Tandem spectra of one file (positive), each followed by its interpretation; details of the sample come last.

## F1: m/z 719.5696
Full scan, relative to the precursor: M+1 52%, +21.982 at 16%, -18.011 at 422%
104.1070|1; 184.0732|100 = C5H15NO4P+; 185.0769|2; 186.0780|2; 701.5604|2; 719.5741|8 = precursor
Ion C39H80N2O7P+, likely [M+H]+ of C39H79N2O7P; structure open. Estimated probability 0.91. Retention 392 s. Collision energy 23.

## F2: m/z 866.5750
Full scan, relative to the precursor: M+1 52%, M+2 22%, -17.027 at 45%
184.0732|100 = C5H15NO4P+; 185.0770|13; 199.1444|9; 267.2826|10; 528.2545|11; 589.5187|23 = C38H69O4+; 602.9427|12; 739.4855|15; 798.5595|15
Composition C44H85NO13P+; not identified further. Class: Glycerophospholipids. Another ion of the same compound would help confirm this. Estimated probability 0.90. Retention 390 s. Collision energy 23.

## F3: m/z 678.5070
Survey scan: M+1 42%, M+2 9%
184.0732|100 = C5H15NO4P+; 185.0770|6; 678.5044|10 = precursor
Lipid PC 28:0 (C36H72NO8P, [M+H]+); chains and positions are not fixed. Estimated probability 1.00. Retention 394 s. Collision energy 23.

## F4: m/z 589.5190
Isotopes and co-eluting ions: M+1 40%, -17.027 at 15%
67.0542|1 = C5H7+; 69.0699|1 = C5H9+; 81.0699|3 = C6H9+; 83.0855|2 = C6H11+; 95.0855|3 = C7H11+; 97.1012|2 = C7H13+; 109.1011|1 = C8H13+; 111.1168|1 = C8H15+; 121.1012|2 = C9H13+; 135.1167|2 = C10H15+
149.1323|1 = C11H17+; 251.2377|3 = C17H31O+; 265.2525|4 = C18H33O+; 589.5188|100 = precursor
Ion C38H69O4+, likely [M+H-H2O]+ of C38H70O5; structure open. Class: Glycerolipids. Estimated probability 0.97. Retention 391 s. Collision energy 23.

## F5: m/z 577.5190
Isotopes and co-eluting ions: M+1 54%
69.0698|1 = C5H9+; 71.0854|2 = C5H11+; 81.0698|2 = C6H9+; 83.0855|2 = C6H11+; 95.0856|3 = C7H11+; 97.1012|2 = C7H13+; 109.1012|2 = C8H13+; 111.1169|1 = C8H15+; 121.1011|1 = C9H13+; 123.1167|1 = C9H15+
239.2375|2 = C16H31O+; 251.2374|1 = C17H31O+; 265.2529|2 = C18H33O+; 577.5189|100 = precursor
Ion C37H69O4+, likely [M+H-H2O]+ of C37H70O5; structure open. Class: Glycerolipids. Estimated probability 0.94. Retention 397 s. Collision energy 23.

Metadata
Sample origin: Homo sapiens
Acquired on: Thermo Orbitrap Exploris 240
Preparation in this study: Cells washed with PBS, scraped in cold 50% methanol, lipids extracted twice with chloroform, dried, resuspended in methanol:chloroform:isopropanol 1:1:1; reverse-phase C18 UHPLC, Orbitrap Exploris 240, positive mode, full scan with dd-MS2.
Sample metadata: strain: HFF-hTERT fibroblasts; treatment: mock infection; time: 48 hours post infection; material: cultured fibroblast cells; chromatography: Reversed phase; Phenomenex Kinetex C18 (100 x 2.1mm,2.6um)
Data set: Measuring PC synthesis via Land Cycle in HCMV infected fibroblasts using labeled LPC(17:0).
